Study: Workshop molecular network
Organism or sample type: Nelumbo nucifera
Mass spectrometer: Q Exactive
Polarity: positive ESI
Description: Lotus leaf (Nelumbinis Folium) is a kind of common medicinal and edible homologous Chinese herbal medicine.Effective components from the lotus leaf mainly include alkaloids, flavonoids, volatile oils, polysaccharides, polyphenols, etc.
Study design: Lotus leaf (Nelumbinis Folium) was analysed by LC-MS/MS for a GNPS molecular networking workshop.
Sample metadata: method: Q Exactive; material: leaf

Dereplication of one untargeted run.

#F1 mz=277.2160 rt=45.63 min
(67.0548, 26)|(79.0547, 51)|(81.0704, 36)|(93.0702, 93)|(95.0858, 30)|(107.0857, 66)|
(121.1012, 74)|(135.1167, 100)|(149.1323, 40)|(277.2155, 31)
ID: Ion formula C18H29O2+; adduct and structure open. (p = 1.00)

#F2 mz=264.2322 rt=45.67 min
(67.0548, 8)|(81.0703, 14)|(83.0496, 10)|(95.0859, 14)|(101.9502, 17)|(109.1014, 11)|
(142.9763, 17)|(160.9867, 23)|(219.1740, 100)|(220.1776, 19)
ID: Ion formula C17H30NO+; adduct and structure open. Class: Benzene and substituted derivatives. (p = 0.92)

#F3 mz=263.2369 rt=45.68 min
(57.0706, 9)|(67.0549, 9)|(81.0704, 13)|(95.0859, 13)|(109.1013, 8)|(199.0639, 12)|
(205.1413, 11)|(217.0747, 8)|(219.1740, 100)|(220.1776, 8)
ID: Ion formula C18H31O+; adduct and structure open. (p = 1.00)

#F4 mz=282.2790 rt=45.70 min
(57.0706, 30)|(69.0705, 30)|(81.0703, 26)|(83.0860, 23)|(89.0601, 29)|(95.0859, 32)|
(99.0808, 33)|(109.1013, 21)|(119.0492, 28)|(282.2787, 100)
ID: Ion formula C18H36NO+; adduct and structure open. (p = 0.99)

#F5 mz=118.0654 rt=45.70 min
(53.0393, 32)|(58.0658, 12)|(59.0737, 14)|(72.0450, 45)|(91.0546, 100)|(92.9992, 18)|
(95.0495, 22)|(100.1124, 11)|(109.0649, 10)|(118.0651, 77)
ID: Ion formula C8H8N+; adduct and structure open. (p = 0.90)

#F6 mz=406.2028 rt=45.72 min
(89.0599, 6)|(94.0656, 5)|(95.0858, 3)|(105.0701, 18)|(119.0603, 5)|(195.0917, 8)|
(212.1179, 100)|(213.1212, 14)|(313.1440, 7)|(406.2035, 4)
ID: Ion formula C26H24N5+; adduct and structure open. Class: Benzene and substituted derivatives. (p = 0.98)

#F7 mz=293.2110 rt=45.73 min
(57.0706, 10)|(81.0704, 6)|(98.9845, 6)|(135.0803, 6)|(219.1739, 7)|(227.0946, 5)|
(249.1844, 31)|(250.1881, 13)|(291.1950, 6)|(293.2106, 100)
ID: Ion formula C18H29O3+; adduct and structure open. (p = 0.99)

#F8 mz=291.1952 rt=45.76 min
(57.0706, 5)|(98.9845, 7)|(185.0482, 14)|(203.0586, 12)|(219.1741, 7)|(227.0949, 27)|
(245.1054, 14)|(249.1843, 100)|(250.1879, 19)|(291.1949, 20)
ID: Ion formula C18H27O3+; adduct and structure open. (p = 0.96)

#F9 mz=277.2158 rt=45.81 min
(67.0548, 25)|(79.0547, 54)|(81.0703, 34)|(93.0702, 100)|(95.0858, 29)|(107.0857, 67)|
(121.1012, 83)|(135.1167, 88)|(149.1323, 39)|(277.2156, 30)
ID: Ion formula C18H29O2+; adduct and structure open. (p = 1.00)

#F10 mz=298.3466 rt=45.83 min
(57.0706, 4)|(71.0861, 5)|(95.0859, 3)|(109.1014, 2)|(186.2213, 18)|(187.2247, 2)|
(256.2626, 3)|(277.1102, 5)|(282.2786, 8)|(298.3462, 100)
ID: Ion formula C20H44N+; adduct and structure open. (p = 0.97)

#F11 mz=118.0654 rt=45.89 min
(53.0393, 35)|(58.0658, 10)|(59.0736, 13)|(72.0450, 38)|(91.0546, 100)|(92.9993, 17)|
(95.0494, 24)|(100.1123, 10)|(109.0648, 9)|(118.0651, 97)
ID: Ion formula C8H8N+; adduct and structure open. (p = 0.90)

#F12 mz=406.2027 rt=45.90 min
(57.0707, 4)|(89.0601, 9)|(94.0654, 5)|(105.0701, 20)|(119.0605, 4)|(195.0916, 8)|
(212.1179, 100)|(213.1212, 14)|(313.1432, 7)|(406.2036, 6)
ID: Ion formula C26H24N5+; adduct and structure open. Class: Benzene and substituted derivatives. (p = 0.98)
